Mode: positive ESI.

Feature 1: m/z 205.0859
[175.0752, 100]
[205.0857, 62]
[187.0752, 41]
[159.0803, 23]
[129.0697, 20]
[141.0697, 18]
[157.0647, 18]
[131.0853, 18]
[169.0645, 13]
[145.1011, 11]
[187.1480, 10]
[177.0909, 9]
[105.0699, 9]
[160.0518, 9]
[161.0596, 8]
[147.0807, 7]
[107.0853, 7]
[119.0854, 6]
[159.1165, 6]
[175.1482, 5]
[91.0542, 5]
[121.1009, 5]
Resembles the [M+H-H2O]+ spectrum of 1-[3-hydroxy-2-(2-hydroxypropan-2-yl)-2,3-dihydro-1-benzofuran-5-yl]ethanone (CC(=O)c1ccc2c(c1)C(O)C(C(C)(C)O)O2, m/z 219.1016); the precursor differs by -CH2. That gives C12H13O3+. The link is tentative. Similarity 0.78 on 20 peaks. Elutes at 238 s.
Annotated peaks: m/z 205.0857 C12H13O3+ (precursor); m/z 187.0752 C12H11O2+ loss of H2O; m/z 175.0752 C11H11O2+ loss of CH2O; m/z 169.0645 C12H9O+ loss of 2 H2O; m/z 161.0596 C10H9O2+ loss of C2H4O; m/z 159.0803 C11H11O+ loss of CH2O2; m/z 157.0647 C11H9O+ loss of CH4O2; m/z 141.0697 C11H9+ loss of CH2O2 + H2O; m/z 131.0853 C10H11+ loss of C2H2O3; m/z 129.0697 C10H9+ loss of C2H4O3; m/z 119.0854 C9H11+ loss of C3H2O3; m/z 107.0853 C8H11+ loss of C4H2O3; m/z 105.0699 C8H9+; m/z 91.0542 C7H7+

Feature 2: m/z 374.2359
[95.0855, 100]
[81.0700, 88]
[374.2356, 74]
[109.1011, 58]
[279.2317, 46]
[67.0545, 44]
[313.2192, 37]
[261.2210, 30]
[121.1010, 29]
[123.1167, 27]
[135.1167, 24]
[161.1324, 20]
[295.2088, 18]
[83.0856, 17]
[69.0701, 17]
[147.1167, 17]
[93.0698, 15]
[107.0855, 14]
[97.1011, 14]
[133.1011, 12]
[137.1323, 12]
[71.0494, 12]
Level 4: C19H35NO4S | [M+H]+. Elutes at 240 s.
Annotated peaks: m/z 374.2356 C19H36NO4S+ (precursor); m/z 313.2192 C18H33O2S+ loss of CH3NO2; m/z 295.2088 C18H31OS+ loss of CH5NO3; m/z 279.2317 C18H31O2+ loss of CH5NO2S; m/z 261.2210 C18H29O+; m/z 161.1324 C12H17+; m/z 137.1323 C10H17+; m/z 109.1011 C8H13+; m/z 107.0855 C8H11+; m/z 97.1011 C7H13+; m/z 95.0855 C7H11+; m/z 93.0698 C7H9+; m/z 83.0856 C6H11+; m/z 81.0700 C6H9+; m/z 71.0494 C4H7O+; m/z 69.0701 C5H9+; m/z 67.0545 C5H7+

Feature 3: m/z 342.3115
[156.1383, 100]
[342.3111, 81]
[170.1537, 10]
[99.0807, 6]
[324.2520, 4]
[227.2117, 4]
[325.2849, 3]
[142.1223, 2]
Ion C19H40N3O2+, likely [M+H]+ of C19H39N3O2; structure open. Elutes at 228 s.
Annotated peaks: m/z 342.3111 C19H40N3O2+ (precursor); m/z 170.1537 C10H20NO+; m/z 156.1383 C9H18NO+; m/z 99.0807 C6H11O+

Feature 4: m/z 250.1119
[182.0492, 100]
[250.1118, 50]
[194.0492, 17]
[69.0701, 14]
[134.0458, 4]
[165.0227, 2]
The ion is C11H16N5S+. Elutes at 253 s.
Annotated peaks: m/z 250.1118 C11H16N5S+ (precursor); m/z 194.0492 C7H8N5S+ loss of C4H8; m/z 182.0492 C6H8N5S+ loss of C5H8; m/z 69.0701 C5H9+

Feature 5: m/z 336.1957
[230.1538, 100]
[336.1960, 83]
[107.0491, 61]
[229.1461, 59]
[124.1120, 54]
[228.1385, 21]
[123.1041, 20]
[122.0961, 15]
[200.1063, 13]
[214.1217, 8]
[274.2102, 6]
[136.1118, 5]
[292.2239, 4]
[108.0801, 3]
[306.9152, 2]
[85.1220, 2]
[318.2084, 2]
Tentative composition C22H26NO2+. Elutes at 240 s.
Annotated peaks: m/z 336.1960 C22H26NO2+ (precursor); m/z 230.1538 C15H20NO+; m/z 229.1461 C15H19NO+•; m/z 228.1385 C15H18NO+; m/z 214.1217 C14H16NO+; m/z 200.1063 C13H14NO+; m/z 136.1118 C9H14N+; m/z 124.1120 C8H14N+; m/z 122.0961 C8H12N+; m/z 107.0491 C7H7O+

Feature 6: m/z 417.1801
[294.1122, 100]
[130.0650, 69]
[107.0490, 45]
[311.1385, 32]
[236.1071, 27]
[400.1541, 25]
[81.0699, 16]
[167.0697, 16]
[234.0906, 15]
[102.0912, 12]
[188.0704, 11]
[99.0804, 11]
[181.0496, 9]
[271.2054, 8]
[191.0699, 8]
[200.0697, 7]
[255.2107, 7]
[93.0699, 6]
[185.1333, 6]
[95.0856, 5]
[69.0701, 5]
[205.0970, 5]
Ion C25H25N2O4+, likely [M+H]+ of C25H24N2O4; structure open. Elutes at 241 s.
Annotated peaks: m/z 400.1541 C25H22NO4+ loss of NH3; m/z 311.1385 C18H19N2O3+; m/z 294.1122 C18H16NO3+; m/z 236.1071 C16H14NO+; m/z 234.0906 C16H12NO+; m/z 205.0970 C11H13N2O2+; m/z 200.0697 C12H10NO2+; m/z 191.0699 C11H11O3+; m/z 188.0704 C11H10NO2+; m/z 185.1333 C14H17+; m/z 181.0496 C9H9O4+; m/z 167.0697 C9H11O3+; m/z 130.0650 C9H8N+; m/z 107.0490 C7H7O+; m/z 102.0912 C5H12NO+; m/z 99.0804 C6H11O+; m/z 95.0856 C7H11+; m/z 93.0699 C7H9+; m/z 81.0699 C6H9+; m/z 69.0701 C5H9+

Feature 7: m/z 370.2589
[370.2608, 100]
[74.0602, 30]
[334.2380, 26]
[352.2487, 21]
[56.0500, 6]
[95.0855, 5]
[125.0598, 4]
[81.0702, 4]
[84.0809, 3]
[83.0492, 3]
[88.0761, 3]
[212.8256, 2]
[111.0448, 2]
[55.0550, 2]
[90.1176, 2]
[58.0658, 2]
No annotation. Elutes at 229 s.

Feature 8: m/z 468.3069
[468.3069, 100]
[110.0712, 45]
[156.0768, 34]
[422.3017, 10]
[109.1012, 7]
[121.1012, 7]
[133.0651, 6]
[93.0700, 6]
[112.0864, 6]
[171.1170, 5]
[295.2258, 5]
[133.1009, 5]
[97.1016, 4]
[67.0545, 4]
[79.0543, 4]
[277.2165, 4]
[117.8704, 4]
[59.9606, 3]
The ion is C24H42N3O6+. Elutes at 230 s.
Ranked candidates for C24H41N3O6 [M+H]+: O=C(O)CCCCCCCCCCCCCCCC(O)C(=O)NC(Cc1cnc[nH]1)C(=O)O (in silico) 10%; CCCCCCCCC1OOC(CCCCCCCC(=O)NC(Cc2cnc[nH]2)C(=O)O)O1 (in silico) 5%; other 85%
Annotated peaks: m/z 468.3069 C24H42N3O6+ (precursor); m/z 422.3017 C23H40N3O4+ loss of CH2O2; m/z 295.2258 C18H31O3+; m/z 277.2165 C18H29O2+; m/z 171.1170 C13H15+; m/z 156.0768 C6H10N3O2+; m/z 133.0651 C9H9O+; m/z 112.0864 C5H10N3+; m/z 110.0712 C5H8N3+; m/z 109.1012 C8H13+; m/z 97.1016 C7H13+; m/z 93.0700 C7H9+; m/z 79.0543 C6H7+; m/z 67.0545 C5H7+

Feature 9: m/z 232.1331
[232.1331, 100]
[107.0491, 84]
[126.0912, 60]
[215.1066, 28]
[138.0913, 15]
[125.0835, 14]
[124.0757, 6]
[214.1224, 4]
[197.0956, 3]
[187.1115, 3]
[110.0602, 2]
Ion C14H18NO2+, likely [M+H]+ of C14H17NO2; structure open. Elutes at 241 s.
Annotated peaks: m/z 232.1331 C14H18NO2+ (precursor); m/z 215.1066 C14H15O2+ loss of NH3; m/z 214.1224 C14H16NO+ loss of H2O; m/z 138.0913 C8H12NO+ loss of C6H6O; m/z 126.0912 C7H12NO+; m/z 124.0757 C7H10NO+; m/z 107.0491 C7H7O+

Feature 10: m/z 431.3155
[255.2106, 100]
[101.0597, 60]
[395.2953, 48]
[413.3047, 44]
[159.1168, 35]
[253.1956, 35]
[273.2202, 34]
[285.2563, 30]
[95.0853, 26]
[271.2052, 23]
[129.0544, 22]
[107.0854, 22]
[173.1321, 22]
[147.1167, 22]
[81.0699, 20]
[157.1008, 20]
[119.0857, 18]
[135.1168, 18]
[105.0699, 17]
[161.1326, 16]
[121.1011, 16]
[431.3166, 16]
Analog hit: Tigogenin | CC1CCC2(OC1)OC1CC3C4CCC5CC(O)CCC5(C)C4CCC3(C)C1C2C | [M+H-H2O]+ | delta +31.9898 | +O2. Ion formula C27H43O4+. The link is tentative. Elutes at 240 s.
Annotated peaks: m/z 431.3166 C27H43O4+ (precursor); m/z 413.3047 C27H41O3+ loss of H2O; m/z 255.2106 C19H27+; m/z 173.1321 C13H17+; m/z 161.1326 C12H17+; m/z 159.1168 C12H15+; m/z 157.1008 C12H13+; m/z 129.0544 C6H9O3+; m/z 119.0857 C9H11+; m/z 107.0854 C8H11+; m/z 105.0699 C8H9+; m/z 101.0597 C5H9O2+; m/z 95.0853 C7H11+; m/z 81.0699 C6H9+

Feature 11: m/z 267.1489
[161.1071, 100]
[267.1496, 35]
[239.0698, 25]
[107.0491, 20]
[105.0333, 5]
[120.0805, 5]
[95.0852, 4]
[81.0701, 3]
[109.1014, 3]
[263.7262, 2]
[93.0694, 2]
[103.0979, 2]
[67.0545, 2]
Precursor ion composition C17H19N2O+; no structure assigned. Elutes at 229 s.
Annotated peaks: m/z 267.1496 C17H19N2O+ (precursor); m/z 161.1071 C10H13N2+; m/z 120.0805 C8H10N+; m/z 107.0491 C7H7O+; m/z 105.0333 C7H5O+

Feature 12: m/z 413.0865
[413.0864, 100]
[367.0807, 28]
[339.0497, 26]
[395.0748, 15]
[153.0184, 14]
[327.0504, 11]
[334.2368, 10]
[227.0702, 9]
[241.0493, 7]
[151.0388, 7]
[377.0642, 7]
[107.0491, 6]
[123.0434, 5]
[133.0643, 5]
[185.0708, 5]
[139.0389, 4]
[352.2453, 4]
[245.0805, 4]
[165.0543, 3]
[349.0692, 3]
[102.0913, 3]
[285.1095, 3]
The ion is C21H17O9+. Elutes at 235 s.
Annotated peaks: m/z 413.0864 C21H17O9+ (precursor); m/z 395.0748 C21H15O8+ loss of H2O; m/z 377.0642 C21H13O7+ loss of 2 H2O; m/z 367.0807 C20H15O7+ loss of CH2O2; m/z 349.0692 C20H13O6+ loss of CH2O2 + H2O; m/z 339.0497 C18H11O7+ loss of C3H6O2; m/z 327.0504 C17H11O7+ loss of C4H6O2; m/z 245.0805 C14H13O4+; m/z 241.0493 C14H9O4+; m/z 227.0702 C14H11O3+; m/z 165.0543 C9H9O3+; m/z 153.0184 C7H5O4+; m/z 151.0388 C8H7O3+; m/z 139.0389 C7H7O3+; m/z 133.0643 C9H9O+; m/z 123.0434 C7H7O2+; m/z 107.0491 C7H7O+

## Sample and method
Source given for the study: environmental samples
MS platform: Q Exactive
This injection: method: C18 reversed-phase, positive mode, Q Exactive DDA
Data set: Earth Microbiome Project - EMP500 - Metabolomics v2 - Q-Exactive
